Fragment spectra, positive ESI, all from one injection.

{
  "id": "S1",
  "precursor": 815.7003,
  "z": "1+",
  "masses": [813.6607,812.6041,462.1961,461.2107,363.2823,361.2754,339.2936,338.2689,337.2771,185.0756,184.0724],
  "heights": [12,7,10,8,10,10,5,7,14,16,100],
  "ann": ["","","","","","","","C20H36NO3+","","",""]
}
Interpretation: SM 42:1;O2, C47H95N2O6P, [M+H]+; sphingomyelin by its class-specific fragments. Eluted at 723 s.

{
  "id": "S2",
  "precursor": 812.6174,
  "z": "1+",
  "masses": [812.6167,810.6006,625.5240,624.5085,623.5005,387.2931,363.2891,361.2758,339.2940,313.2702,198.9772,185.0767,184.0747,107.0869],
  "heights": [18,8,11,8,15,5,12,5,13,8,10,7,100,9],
  "ann": ["C46H87NO8P+ (precursor)","","","C37H71NO4P+","C34H72O7P+","","C23H39O3+","C23H37O3+","","","","","","C8H11+"]
}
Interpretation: PC 38:3, C46H86NO8P, [M+H]+; phosphatidylcholine by its class-specific fragments. Eluted at 745 s.

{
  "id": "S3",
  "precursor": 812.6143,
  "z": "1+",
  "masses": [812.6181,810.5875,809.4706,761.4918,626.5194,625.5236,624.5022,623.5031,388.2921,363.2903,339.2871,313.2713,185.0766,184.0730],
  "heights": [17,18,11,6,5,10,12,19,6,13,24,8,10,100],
  "ann": ["C46H87NO8P+ (precursor)","","","","","","C33H71NO7P+","C34H72O7P+","","C23H39O3+","C21H39O3+","C19H37O3+","",""]
}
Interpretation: Level 3: PC 38:3 | C46H86NO8P | [M+H]+. Eluted at 744 s.

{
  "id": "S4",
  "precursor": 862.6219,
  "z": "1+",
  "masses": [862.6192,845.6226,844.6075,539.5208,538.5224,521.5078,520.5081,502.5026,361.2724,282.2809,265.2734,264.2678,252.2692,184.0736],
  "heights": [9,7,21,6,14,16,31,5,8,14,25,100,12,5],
  "ann": ["C46H88NO13+ (precursor)","","","","C34H68NO3+","","C34H66NO2+","C34H64NO+","","C18H36NO+","","C18H34N+","C17H34N+",""]
}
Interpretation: [M+H]+ of Hex2Cer 18:1;O2/16:0, C46H87NO13; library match, given at the level the spectrum supports. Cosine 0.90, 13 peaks. Eluted at 721 s.

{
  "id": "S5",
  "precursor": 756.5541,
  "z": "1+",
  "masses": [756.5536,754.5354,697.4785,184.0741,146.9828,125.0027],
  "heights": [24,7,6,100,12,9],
  "ann": ["C42H79NO8P+ (precursor)","","C39H70O8P+","","C4H4O4P+",""]
}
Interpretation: C42H79NO8P+; most likely C42H78NO8P as [M+H]+. No structure assigned. Eluted at 700 s.

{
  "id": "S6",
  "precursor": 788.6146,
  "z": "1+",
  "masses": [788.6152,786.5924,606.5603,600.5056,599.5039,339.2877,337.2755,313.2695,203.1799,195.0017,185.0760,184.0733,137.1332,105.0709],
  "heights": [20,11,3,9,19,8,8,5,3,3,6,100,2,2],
  "ann": ["C44H87NO8P+ (precursor)","","","","","C21H39O3+","C21H37O3+","","","","","","",""]
}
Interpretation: Lipid: PC 36:1 (C44H86NO8P, [M+H]+). Only the total of carbons and double bonds is known. Eluted at 756 s.

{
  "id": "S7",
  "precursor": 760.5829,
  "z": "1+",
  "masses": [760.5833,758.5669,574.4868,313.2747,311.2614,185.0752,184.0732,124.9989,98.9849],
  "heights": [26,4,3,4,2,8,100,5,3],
  "ann": ["C42H83NO8P+ (precursor)","","","C19H37O3+","","","","",""]
}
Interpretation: Level 3: PC 34:1 | C42H82NO8P | [M+H]+. Eluted at 730 s.

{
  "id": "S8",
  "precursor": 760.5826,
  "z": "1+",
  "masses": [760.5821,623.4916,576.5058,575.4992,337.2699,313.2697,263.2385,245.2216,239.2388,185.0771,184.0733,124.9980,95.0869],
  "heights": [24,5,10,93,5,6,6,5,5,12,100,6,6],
  "ann": ["C42H83NO8P+ (precursor)","","","C37H67O4+","","","C18H31O+","","C16H31O+","","","","C7H11+"]
}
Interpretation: Fragments are those of a phosphatidylcholine. Mass fits PC 34:1, C42H82NO8P, as [M+H]+. Eluted at 771 s.

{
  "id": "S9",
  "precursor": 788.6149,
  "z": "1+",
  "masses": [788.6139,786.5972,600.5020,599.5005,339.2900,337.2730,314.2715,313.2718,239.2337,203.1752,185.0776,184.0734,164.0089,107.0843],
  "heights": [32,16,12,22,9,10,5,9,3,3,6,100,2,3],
  "ann": ["C44H87NO8P+ (precursor)","","","","C21H39O3+","C21H37O3+","C18H36NO3+","C19H37O3+","","","","","",""]
}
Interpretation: Fragments are those of a phosphatidylcholine. Mass fits PC 36:1, C44H86NO8P, as [M+H]+. Eluted at 754 s.

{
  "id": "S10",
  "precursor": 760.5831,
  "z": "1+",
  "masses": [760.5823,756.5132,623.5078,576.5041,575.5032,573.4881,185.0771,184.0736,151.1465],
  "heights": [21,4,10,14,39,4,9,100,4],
  "ann": ["C42H83NO8P+ (precursor)","","C41H67O4+","","C37H67O4+","","","",""]
}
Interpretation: Fragments are those of a phosphatidylcholine. Mass fits PC 34:1, C42H82NO8P, as [M+H]+. Eluted at 760 s.

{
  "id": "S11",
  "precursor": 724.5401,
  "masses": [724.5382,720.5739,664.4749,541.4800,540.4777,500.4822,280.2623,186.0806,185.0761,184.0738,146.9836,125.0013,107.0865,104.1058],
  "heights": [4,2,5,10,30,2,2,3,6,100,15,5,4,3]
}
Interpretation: Unassigned. Eluted at 716 s.

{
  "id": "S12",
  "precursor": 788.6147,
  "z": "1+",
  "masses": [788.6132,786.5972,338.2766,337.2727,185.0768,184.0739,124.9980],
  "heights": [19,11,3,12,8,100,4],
  "ann": ["C44H87NO8P+ (precursor)","","","C21H37O3+","","",""]
}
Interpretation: Fragments are those of a phosphatidylcholine. Mass fits PC 36:1, C44H86NO8P, as [M+H]+. Eluted at 723 s.

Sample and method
Organism: Homo sapiens
Mass spectrometer: maXis
Clinical group: cystic fibrosis
Material: lung tissue
Extract: ethyl acetate:methanol:water 2:2:1
Dataset: Cystic Fibrosis Human lung tissue
Repository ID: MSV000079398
